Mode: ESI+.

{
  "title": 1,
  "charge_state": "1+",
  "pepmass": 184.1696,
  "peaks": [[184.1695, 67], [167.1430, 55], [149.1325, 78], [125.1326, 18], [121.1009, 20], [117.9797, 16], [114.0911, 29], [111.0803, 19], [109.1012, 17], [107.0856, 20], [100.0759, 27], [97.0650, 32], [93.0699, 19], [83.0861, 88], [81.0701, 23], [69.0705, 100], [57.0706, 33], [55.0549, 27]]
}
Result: Ion formula C11H22NO+; adduct and structure open. (p = 0.99). Observed at 363 s.
Annotated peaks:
55.0549: C4H7+
57.0706: C4H9+
69.0705: C5H9+
81.0701: C6H9+
83.0861: C6H11+
93.0699: C7H9+
97.0650: C6H9O+
100.0759: C5H10NO+
107.0856: C8H11+
109.1012: C8H13+
111.0803: C7H11O+
114.0911: C6H12NO+
121.1009: C9H13+
125.1326: C9H17+
149.1325: C11H17+
167.1430: C11H19O+
184.1695: C11H22NO+ (precursor)
Candidates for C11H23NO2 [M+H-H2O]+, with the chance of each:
3-hydroxyundecanamide, CCCCCCCCC(O)CC(N)=O, p=23%
none of these, p=77%

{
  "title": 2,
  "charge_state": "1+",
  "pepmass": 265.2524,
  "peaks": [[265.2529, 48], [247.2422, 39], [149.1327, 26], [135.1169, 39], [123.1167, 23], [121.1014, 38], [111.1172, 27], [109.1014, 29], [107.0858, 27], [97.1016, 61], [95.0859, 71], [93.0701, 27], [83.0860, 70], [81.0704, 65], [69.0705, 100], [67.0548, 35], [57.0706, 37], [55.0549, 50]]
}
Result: FA 18:1, C18H34O2, [M+H-H2O]+ (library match). Double-bond position and branching are not determined. Belongs to fatty acid. Observed at 352 s.
Annotated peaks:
55.0549: C4H7+
57.0706: C4H9+
67.0548: C5H7+
69.0705: C5H9+
81.0704: C6H9+
83.0860: C6H11+
93.0701: C7H9+
95.0859: C7H11+
97.1016: C7H13+
107.0858: C8H11+
109.1014: C8H13+
111.1172: C8H15+
121.1014: C9H13+
123.1167: C9H15+
135.1169: C10H15+
149.1327: C11H17+
247.2422: C18H31+
265.2529: C18H33O+ (precursor)

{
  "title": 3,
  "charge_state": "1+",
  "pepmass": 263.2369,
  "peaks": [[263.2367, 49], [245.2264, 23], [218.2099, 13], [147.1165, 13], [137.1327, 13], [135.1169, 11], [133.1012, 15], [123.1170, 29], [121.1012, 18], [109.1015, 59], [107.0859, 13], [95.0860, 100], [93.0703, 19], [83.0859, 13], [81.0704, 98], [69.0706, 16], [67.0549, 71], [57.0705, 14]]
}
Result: Ion formula C18H31O+; adduct and structure open. Class: Fatty Acyls. (p = 1.00). Observed at 364 s.
Annotated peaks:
57.0705: C4H9+
67.0549: C5H7+
69.0706: C5H9+
81.0704: C6H9+
83.0859: C6H11+
93.0703: C7H9+
95.0860: C7H11+
107.0859: C8H11+
109.1015: C8H13+
121.1012: C9H13+
123.1170: C9H15+
133.1012: C10H13+
135.1169: C10H15+
137.1327: C10H17+
147.1165: C11H15+
245.2264: C18H29+
263.2367: C18H31O+ (precursor)

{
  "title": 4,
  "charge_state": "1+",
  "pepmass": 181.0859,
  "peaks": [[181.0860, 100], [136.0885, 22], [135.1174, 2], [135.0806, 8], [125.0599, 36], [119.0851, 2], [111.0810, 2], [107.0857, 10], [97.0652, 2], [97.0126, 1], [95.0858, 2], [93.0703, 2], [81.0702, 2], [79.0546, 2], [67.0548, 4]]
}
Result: Ion formula C10H13O3+; adduct and structure open. Possibly formed in the source. (p = 1.00). Observed at 339 s.
Annotated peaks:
67.0548: C5H7+
79.0546: C6H7+
81.0702: C6H9+
93.0703: C7H9+
95.0858: C7H11+
97.0652: C6H9O+
107.0857: C8H11+
111.0810: C7H11O+
119.0851: C9H11+
125.0599: C7H9O2+
135.0806: C9H11O+
136.0885: C9H12O+•
181.0860: C10H13O3+ (precursor)

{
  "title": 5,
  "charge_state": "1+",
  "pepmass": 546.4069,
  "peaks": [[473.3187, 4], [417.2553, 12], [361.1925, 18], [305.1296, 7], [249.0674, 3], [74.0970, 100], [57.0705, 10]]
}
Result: Not annotated. Observed at 390 s.

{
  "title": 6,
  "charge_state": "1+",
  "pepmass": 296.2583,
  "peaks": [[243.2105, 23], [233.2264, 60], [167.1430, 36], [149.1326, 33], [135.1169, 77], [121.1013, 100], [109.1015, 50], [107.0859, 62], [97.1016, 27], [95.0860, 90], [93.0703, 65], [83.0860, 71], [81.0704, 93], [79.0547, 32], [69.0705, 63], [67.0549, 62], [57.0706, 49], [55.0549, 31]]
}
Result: Ion formula C18H34NO2+; adduct and structure open. (p = 1.00). Observed at 342 s.
Annotated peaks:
55.0549: C4H7+
57.0706: C4H9+
67.0549: C5H7+
69.0705: C5H9+
79.0547: C6H7+
81.0704: C6H9+
83.0860: C6H11+
93.0703: C7H9+
95.0860: C7H11+
97.1016: C7H13+
107.0859: C8H11+
109.1015: C8H13+
121.1013: C9H13+
135.1169: C10H15+
149.1326: C11H17+
167.1430: C11H19O+
233.2264: C17H29+
243.2105: C18H27+

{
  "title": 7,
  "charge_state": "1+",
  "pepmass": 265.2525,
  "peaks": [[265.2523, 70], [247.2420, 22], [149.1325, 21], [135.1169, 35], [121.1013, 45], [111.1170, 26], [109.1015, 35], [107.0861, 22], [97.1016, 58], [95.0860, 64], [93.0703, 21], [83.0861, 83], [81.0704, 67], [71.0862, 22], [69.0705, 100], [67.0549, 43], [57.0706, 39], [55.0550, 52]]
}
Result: Ion formula C18H33O+; adduct and structure open. Class: Fatty Acyls. (p = 1.00). Observed at 372 s.
Annotated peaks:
55.0550: C4H7+
57.0706: C4H9+
67.0549: C5H7+
69.0705: C5H9+
71.0862: C5H11+
81.0704: C6H9+
83.0861: C6H11+
93.0703: C7H9+
95.0860: C7H11+
97.1016: C7H13+
107.0861: C8H11+
109.1015: C8H13+
111.1170: C8H15+
121.1013: C9H13+
135.1169: C10H15+
149.1325: C11H17+
247.2420: C18H31+
265.2523: C18H33O+ (precursor)

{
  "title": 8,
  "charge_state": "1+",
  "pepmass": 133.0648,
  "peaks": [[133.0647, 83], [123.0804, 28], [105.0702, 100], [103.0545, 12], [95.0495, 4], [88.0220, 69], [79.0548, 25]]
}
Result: Ion formula C9H9O+; adduct and structure open. Possibly formed in the source. (p = 1.00). Observed at 341 s.
Annotated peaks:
79.0548: C6H7+
95.0495: C6H7O+
103.0545: C8H7+
105.0702: C8H9+
133.0647: C9H9O+ (precursor)

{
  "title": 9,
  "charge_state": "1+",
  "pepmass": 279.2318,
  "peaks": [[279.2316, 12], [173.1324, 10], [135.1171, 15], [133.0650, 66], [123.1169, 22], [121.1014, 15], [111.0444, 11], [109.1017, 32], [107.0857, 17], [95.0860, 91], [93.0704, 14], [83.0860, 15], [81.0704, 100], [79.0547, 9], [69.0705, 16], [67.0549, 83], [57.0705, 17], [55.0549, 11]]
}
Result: Ion formula C18H31O2+; adduct and structure open. Class: Fatty Acyls. (p = 1.00). Observed at 342 s.
Annotated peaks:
55.0549: C4H7+
57.0705: C4H9+
67.0549: C5H7+
69.0705: C5H9+
79.0547: C6H7+
81.0704: C6H9+
83.0860: C6H11+
93.0704: C7H9+
95.0860: C7H11+
107.0857: C8H11+
109.1017: C8H13+
111.0444: C6H7O2+
121.1014: C9H13+
123.1169: C9H15+
133.0650: C9H9O+
135.1171: C10H15+
279.2316: C18H31O2+ (precursor)

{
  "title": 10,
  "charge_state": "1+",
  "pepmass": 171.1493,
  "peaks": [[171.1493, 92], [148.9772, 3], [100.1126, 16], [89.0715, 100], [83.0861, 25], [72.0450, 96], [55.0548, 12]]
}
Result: C9H19N2O+; most likely C9H18N2O as [M+H]+. No structure assigned. (p = 0.90). Observed at 322 s.
Annotated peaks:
55.0548: C4H7+
72.0450: C3H6NO+
83.0861: C6H11+
89.0715: C3H9N2O+
100.1126: C6H14N+
171.1493: C9H19N2O+ (precursor)
Candidates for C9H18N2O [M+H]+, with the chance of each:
3-Cyclohexyl-1,1-dimethylurea, CN(C)C(=O)NC1CCCCC1, p=28%
none of these, p=72%

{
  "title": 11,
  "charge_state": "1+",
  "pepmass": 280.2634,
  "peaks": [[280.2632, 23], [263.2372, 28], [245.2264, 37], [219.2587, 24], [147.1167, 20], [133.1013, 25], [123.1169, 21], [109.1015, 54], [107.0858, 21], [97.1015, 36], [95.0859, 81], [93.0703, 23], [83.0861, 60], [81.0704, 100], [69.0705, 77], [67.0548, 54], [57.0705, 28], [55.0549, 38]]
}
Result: Ion formula C18H34NO+; adduct and structure open. Class: Fatty Acyls. (p = 1.00). Observed at 344 s.
Annotated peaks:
55.0549: C4H7+
57.0705: C4H9+
67.0548: C5H7+
69.0705: C5H9+
81.0704: C6H9+
83.0861: C6H11+
93.0703: C7H9+
95.0859: C7H11+
97.1015: C7H13+
107.0858: C8H11+
109.1015: C8H13+
123.1169: C9H15+
133.1013: C10H13+
147.1167: C11H15+
245.2264: C18H29+
263.2372: C18H31O+
280.2632: C18H34NO+ (precursor)

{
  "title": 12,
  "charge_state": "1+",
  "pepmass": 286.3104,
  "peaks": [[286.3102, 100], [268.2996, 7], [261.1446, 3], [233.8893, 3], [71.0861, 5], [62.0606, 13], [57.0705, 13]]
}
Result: C18H40NO+; most likely C18H39NO as [M+H]+. No structure assigned. Class: Organonitrogen compounds. (p = 0.98). Observed at 318 s.
Annotated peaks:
57.0705: C4H9+
62.0606: C2H8NO+
71.0861: C5H11+
286.3102: C18H40NO+ (precursor)

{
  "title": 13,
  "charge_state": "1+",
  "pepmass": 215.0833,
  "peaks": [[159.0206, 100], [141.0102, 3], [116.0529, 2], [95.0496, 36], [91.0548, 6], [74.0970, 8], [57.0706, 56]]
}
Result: Ion formula C12H16KO+; adduct and structure open. Another ion of the same compound would help confirm this. (p = 0.98). Observed at 356 s.
Annotated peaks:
57.0706: C4H9+
91.0548: C7H7+
95.0496: C6H7O+
159.0206: C8H8KO+

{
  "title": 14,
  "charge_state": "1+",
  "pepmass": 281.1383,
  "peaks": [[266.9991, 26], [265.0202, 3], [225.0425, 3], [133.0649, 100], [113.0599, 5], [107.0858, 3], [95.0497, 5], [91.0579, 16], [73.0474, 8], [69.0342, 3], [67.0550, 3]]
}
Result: C15H21O5+; most likely C15H20O5 as [M+H]+. No structure assigned. Class: Benzene and substituted derivatives. (p = 0.90). Observed at 319 s.
Annotated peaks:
95.0497: C6H7O+
113.0599: C6H9O2+
133.0649: C9H9O+

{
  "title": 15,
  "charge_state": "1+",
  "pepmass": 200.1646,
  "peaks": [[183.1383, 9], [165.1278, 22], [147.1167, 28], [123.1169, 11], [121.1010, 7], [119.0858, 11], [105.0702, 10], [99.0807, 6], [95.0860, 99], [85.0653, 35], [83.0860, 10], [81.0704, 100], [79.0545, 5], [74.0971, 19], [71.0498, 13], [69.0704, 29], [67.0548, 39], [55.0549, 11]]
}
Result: Ion formula C11H22NO2+; adduct and structure open. (p = 0.99). Observed at 356 s.
Annotated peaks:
55.0549: C4H7+
67.0548: C5H7+
69.0704: C5H9+
71.0498: C4H7O+
74.0971: C4H12N+
79.0545: C6H7+
81.0704: C6H9+
83.0860: C6H11+
85.0653: C5H9O+
95.0860: C7H11+
99.0807: C6H11O+
105.0702: C8H9+
119.0858: C9H11+
121.1010: C9H13+
123.1169: C9H15+
147.1167: C11H15+
165.1278: C11H17O+
183.1383: C11H19O2+

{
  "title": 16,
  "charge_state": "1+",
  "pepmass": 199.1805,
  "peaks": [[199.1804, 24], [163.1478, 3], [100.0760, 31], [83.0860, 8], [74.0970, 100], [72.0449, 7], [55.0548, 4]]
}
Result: C11H23N2O+; most likely C11H22N2O as [M+H]+. No structure assigned. Class: Organic carbonic acids and derivatives. (p = 0.96). Observed at 336 s.
Annotated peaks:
72.0449: C3H6NO+
74.0970: C4H12N+
83.0860: C6H11+
100.0760: C5H10NO+
199.1804: C11H23N2O+ (precursor)
Candidates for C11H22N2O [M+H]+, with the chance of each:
3-cyclohexyl-1,1-diethylurea, CCN(CC)C(=O)NC1CCCCC1, p=20%
none of these, p=80%

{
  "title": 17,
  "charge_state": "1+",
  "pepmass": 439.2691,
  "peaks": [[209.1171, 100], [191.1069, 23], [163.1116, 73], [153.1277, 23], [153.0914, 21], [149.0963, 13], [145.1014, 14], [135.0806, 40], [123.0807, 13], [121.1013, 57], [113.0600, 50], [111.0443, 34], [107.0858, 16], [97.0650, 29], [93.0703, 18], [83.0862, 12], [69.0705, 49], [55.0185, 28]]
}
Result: Ion formula C24H39O7+; adduct and structure open. (p = 0.99). Observed at 347 s.
Annotated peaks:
55.0185: C3H3O+
69.0705: C5H9+
83.0862: C6H11+
93.0703: C7H9+
97.0650: C6H9O+
107.0858: C8H11+
111.0443: C6H7O2+
113.0600: C6H9O2+
121.1013: C9H13+
123.0807: C8H11O+
135.0806: C9H11O+
145.1014: C11H13+
149.0963: C10H13O+
153.0914: C9H13O2+
153.1277: C10H17O+
163.1116: C11H15O+
191.1069: C12H15O2+
209.1171: C12H17O3+

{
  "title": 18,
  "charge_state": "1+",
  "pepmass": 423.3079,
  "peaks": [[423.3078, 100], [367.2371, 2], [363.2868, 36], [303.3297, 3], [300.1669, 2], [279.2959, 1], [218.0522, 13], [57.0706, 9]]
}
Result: Unassigned. Observed at 373 s.

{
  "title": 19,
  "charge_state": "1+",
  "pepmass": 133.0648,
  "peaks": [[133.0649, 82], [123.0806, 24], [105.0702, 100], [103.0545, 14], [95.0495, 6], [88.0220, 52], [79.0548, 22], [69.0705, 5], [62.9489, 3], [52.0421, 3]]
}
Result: Ion formula C9H9O+; adduct and structure open. (p = 1.00). Observed at 333 s.
Annotated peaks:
79.0548: C6H7+
95.0495: C6H7O+
103.0545: C8H7+
105.0702: C8H9+
133.0649: C9H9O+ (precursor)

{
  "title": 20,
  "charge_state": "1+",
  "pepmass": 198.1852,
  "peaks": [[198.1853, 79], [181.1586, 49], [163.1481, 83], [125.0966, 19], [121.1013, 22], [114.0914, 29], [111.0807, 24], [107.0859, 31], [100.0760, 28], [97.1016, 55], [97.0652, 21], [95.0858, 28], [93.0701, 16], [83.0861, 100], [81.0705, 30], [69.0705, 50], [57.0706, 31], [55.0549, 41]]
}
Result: Ion formula C12H24NO+; adduct and structure open. Class: Fatty Acyls. (p = 1.00). Observed at 361 s.
Annotated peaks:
55.0549: C4H7+
57.0706: C4H9+
69.0705: C5H9+
81.0705: C6H9+
83.0861: C6H11+
93.0701: C7H9+
95.0858: C7H11+
97.0652: C6H9O+
97.1016: C7H13+
100.0760: C5H10NO+
107.0859: C8H11+
111.0807: C7H11O+
114.0914: C6H12NO+
121.1013: C9H13+
125.0966: C8H13O+
163.1481: C12H19+
181.1586: C12H21O+
198.1853: C12H24NO+ (precursor)
Candidates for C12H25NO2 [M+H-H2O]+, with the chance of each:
3-hydroxydodecanamide, CCCCCCCCCC(O)CC(N)=O, p=7%
CCCCCCC(O)CCCCC(N)=O (in silico), p=3%
none of these, p=90%

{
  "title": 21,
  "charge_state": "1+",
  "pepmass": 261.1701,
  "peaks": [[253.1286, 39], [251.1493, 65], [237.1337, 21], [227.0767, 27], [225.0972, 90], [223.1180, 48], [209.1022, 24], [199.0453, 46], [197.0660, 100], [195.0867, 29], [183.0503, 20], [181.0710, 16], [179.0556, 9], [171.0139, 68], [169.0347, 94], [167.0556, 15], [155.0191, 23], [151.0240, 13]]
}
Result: No annotation. Observed at 347 s.

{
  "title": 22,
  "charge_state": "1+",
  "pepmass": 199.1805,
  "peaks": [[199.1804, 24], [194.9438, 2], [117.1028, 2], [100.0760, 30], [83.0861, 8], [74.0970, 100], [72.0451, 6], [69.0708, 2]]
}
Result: C11H23N2O+; most likely C11H22N2O as [M+H]+. No structure assigned. Class: Organic carbonic acids and derivatives. (p = 0.96). Observed at 320 s.
Annotated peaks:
72.0451: C3H6NO+
74.0970: C4H12N+
83.0861: C6H11+
100.0760: C5H10NO+
199.1804: C11H23N2O+ (precursor)
Candidates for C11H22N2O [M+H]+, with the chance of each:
3-cyclohexyl-1,1-diethylurea, CCN(CC)C(=O)NC1CCCCC1, p=20%
none of these, p=80%

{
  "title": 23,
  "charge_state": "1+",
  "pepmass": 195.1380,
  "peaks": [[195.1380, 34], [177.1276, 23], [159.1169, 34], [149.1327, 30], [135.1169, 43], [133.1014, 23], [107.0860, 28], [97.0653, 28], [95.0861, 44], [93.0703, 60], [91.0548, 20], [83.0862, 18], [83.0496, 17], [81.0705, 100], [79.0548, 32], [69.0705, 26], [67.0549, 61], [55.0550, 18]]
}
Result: Ion formula C12H19O2+; adduct and structure open. (p = 1.00). Observed at 354 s.
Annotated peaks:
55.0550: C4H7+
67.0549: C5H7+
69.0705: C5H9+
79.0548: C6H7+
81.0705: C6H9+
83.0496: C5H7O+
83.0862: C6H11+
91.0548: C7H7+
93.0703: C7H9+
95.0861: C7H11+
97.0653: C6H9O+
107.0860: C8H11+
133.1014: C10H13+
135.1169: C10H15+
149.1327: C11H17+
159.1169: C12H15+
177.1276: C12H17O+
195.1380: C12H19O2+ (precursor)

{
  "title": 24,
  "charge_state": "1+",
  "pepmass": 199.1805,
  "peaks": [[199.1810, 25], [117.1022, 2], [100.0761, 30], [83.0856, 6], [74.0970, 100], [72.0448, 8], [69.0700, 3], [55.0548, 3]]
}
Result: C11H23N2O+; most likely C11H22N2O as [M+H]+. No structure assigned. Class: Organic carbonic acids and derivatives. (p = 0.96). Observed at 314 s.
Annotated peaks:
72.0448: C3H6NO+
74.0970: C4H12N+
83.0856: C6H11+
100.0761: C5H10NO+
199.1810: C11H23N2O+ (precursor)
Candidates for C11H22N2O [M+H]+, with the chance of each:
3-cyclohexyl-1,1-diethylurea, CCN(CC)C(=O)NC1CCCCC1, p=20%
none of these, p=80%

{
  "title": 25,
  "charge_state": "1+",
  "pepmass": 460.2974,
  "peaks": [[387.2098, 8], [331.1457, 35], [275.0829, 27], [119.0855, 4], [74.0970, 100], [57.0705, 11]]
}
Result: No annotation. Observed at 362 s.

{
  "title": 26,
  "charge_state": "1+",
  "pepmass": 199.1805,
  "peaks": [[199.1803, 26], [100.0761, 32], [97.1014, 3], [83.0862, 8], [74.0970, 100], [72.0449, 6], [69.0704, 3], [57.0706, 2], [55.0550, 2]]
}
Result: C11H23N2O+; most likely C11H22N2O as [M+H]+. No structure assigned. Class: Organic carbonic acids and derivatives. (p = 0.96). Observed at 331 s.
Annotated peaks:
72.0449: C3H6NO+
74.0970: C4H12N+
83.0862: C6H11+
100.0761: C5H10NO+
199.1803: C11H23N2O+ (precursor)
Candidates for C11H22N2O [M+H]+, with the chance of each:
3-cyclohexyl-1,1-diethylurea, CCN(CC)C(=O)NC1CCCCC1, p=20%
none of these, p=80%

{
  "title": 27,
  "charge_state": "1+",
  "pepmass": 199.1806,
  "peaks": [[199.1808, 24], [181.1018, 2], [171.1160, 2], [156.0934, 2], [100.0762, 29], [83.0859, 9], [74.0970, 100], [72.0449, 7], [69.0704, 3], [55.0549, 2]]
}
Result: C11H23N2O+; most likely C11H22N2O as [M+H]+. No structure assigned. Class: Organic carbonic acids and derivatives. (p = 0.96). Observed at 343 s.
Annotated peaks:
72.0449: C3H6NO+
74.0970: C4H12N+
83.0859: C6H11+
100.0762: C5H10NO+
199.1808: C11H23N2O+ (precursor)
Candidates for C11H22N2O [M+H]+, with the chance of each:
3-cyclohexyl-1,1-diethylurea, CCN(CC)C(=O)NC1CCCCC1, p=20%
none of these, p=80%

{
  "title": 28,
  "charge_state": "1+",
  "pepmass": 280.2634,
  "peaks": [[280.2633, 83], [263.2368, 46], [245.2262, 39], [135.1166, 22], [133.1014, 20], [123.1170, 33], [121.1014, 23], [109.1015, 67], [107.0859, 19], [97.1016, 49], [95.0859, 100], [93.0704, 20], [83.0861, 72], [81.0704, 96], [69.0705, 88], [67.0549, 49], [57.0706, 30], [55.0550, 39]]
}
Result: Ion formula C18H34NO+; adduct and structure open. Class: Fatty Acyls. Possibly formed in the source. (p = 1.00). Observed at 365 s.
Annotated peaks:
55.0550: C4H7+
57.0706: C4H9+
67.0549: C5H7+
69.0705: C5H9+
81.0704: C6H9+
83.0861: C6H11+
93.0704: C7H9+
95.0859: C7H11+
97.1016: C7H13+
107.0859: C8H11+
109.1015: C8H13+
121.1014: C9H13+
123.1170: C9H15+
133.1014: C10H13+
135.1166: C10H15+
245.2262: C18H29+
280.2633: C18H34NO+ (precursor)

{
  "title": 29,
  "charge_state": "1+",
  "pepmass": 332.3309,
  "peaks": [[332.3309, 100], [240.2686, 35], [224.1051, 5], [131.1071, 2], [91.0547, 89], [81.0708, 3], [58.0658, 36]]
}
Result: Benzyl-dimethyl-tetradecylammonium, CCCCCCCCCCCCCC[N+](C)(C)Cc1ccccc1 or a close isomer (C23H42N, [M]+). Class: Benzene and substituted derivatives. (p = 0.96). Observed at 328 s.
Annotated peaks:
58.0658: C3H8N+
91.0547: C7H7+
240.2686: C16H34N+
332.3309: C23H42N+ (precursor)
Candidates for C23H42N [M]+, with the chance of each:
Benzyl-dimethyl-tetradecylammonium, CCCCCCCCCCCCCC[N+](C)(C)Cc1ccccc1, p=96%
none of these, p=4%

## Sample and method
Listed for the study as a whole: Botrytis cinerea, Bacillus subtilis
MS platform: Q Exactive HF
Study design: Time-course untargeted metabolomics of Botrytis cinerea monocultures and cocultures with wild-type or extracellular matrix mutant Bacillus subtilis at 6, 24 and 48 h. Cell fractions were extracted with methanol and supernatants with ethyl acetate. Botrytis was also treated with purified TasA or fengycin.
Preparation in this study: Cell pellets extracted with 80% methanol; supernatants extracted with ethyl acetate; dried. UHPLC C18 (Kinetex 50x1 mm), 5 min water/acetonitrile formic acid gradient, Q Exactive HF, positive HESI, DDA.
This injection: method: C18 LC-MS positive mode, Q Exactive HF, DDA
Dataset: Botrytis-Bacillus - Interaction
